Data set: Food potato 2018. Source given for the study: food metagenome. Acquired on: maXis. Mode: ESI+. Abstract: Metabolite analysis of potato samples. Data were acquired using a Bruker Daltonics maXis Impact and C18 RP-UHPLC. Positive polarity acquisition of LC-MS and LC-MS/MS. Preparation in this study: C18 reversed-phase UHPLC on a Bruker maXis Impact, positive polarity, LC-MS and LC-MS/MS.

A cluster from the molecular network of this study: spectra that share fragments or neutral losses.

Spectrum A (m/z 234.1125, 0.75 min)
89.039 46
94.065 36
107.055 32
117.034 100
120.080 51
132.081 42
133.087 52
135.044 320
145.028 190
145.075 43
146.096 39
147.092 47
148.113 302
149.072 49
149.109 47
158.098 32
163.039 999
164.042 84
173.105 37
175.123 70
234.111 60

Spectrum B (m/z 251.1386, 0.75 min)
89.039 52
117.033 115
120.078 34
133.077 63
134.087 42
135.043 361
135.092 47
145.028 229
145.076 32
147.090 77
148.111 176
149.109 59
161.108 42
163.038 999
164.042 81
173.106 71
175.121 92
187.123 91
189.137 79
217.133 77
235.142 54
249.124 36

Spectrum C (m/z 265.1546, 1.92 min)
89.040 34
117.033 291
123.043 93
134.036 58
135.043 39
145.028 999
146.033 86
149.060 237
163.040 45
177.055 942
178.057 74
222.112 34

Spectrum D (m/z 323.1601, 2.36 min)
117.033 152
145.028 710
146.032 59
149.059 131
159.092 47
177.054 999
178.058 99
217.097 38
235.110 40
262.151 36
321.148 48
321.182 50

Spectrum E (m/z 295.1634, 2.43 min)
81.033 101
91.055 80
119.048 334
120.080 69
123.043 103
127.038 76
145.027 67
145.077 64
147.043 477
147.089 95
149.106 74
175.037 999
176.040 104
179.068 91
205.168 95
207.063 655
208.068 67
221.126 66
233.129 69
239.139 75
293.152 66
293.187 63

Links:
D = C +C2H2O2 (58.005)
C = B +CH2 (14.016)
E = C +CH2O (30.009)
B = A +H3N (17.026)

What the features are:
C: Assigned ions: 177.055 C10H9O3+, 145.028 C9H5O2+, 117.033 C8H5O+. Formula C14H20N2O3, ion [M+H]+. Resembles Feruloylputrescine (COc1cc(C=CC(=O)NCCCCN)ccc1O) but not peak for peak; possibly an isomer. Belongs to Phenylpropanoids and polyketides > Cinnamic acids and derivatives.
D: C16H23N2O5+; most likely C16H22N2O5 as [M+H]+. No structure assigned.
B: Propagated from C (-CH2): C13H18N2O3 as [M+H]+. Suggests one CH2 fewer (demethylated form or lower homolog).
E: analog of C with +CH2O: C15H22N2O4 as [M+H]+ (level 3).
A: Best ion formula, uncertain: C13H16NO3+. Class: Cinnamic acids and derivatives.
